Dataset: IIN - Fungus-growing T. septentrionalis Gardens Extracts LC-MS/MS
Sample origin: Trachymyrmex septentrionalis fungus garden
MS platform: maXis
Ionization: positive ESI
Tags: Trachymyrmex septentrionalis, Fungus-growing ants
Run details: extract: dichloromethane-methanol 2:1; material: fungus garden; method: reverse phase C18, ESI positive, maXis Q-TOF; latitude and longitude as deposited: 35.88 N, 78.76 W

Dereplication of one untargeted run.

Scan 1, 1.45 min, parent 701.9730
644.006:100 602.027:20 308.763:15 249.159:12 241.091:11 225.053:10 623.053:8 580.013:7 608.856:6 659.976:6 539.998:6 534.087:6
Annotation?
Formula C20H23BrFNO18 ([M+K]+), rings plus double bonds: 9. No structure assigned.
Assigned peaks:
- 644.006 C20H23BrNO18+ loss of FK
- 580.013 C16H23BrNO17+
- 534.087 C20H21FNO15+
- 241.091 C8H17O8+

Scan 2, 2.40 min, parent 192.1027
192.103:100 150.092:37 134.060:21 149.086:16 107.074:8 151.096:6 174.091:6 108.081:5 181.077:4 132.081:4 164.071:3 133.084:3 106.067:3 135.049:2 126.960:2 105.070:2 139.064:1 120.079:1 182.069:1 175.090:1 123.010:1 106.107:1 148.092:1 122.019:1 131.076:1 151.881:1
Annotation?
Composition C11H14NO2+; not identified further. Class: Pyridines and derivatives. (p = 1.00).
Assigned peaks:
- 192.103 C11H14NO2+ precursor
- 174.091 C11H12NO+ loss of H2O
- 164.071 C9H10NO2+ loss of C2H4
- 150.092 C9H12NO+ loss of C2H2O
- 134.060 C8H8NO+ loss of C3H6O
- 132.081 C9H10N+ loss of C2H4O2
- 108.081 C7H10N+ loss of C4H4O2
- 105.070 C8H9+ loss of C3H5NO2

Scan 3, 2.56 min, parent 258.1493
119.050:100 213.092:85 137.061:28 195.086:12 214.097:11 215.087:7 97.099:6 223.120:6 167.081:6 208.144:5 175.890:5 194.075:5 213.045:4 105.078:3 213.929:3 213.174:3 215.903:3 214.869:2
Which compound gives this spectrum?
Composition C16H20NO2+; not identified further. Class: Benzene and substituted derivatives. (p = 1.00).
Assigned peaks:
- 213.092 C14H13O2+ loss of C2H7N
- 119.050 C8H7O+

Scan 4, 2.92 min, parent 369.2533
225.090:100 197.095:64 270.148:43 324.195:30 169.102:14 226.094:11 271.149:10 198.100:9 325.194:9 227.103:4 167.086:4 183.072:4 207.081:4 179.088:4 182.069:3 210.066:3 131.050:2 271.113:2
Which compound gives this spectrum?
C23H33N2O2+; most likely C23H32N2O2 as [M+H]+. No structure assigned. Class: Benzene and substituted derivatives. (p = 0.93).
Assigned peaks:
- 325.194 C20H25N2O2+ loss of C3H8
- 324.195 C21H26NO2+ loss of C2H7N
- 270.148 C17H20NO2+ loss of C6H13N
- 225.090 C15H13O2+
- 197.095 C14H13O+
- 169.102 C13H13+
- 167.086 C13H11+

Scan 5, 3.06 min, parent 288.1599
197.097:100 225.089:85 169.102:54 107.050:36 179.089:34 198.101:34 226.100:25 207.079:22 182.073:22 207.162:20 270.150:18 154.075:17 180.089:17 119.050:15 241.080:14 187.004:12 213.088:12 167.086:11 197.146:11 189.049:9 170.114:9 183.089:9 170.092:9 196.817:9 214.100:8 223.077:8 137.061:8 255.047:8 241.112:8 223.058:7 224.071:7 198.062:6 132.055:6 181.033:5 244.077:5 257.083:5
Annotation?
C17H22NO3+; most likely C17H21NO3 as [M+H]+. No structure assigned. (p = 0.79).
Assigned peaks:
- 270.150 C17H20NO2+ loss of H2O
- 225.089 C15H13O2+ loss of C2H9NO
- 207.079 C15H11O+ loss of C2H11NO2
- 197.097 C14H13O+ loss of C3H9NO2
- 169.102 C13H13+
- 167.086 C13H11+
- 137.061 C8H9O2+
- 119.050 C8H7O+
- 107.050 C7H7O+
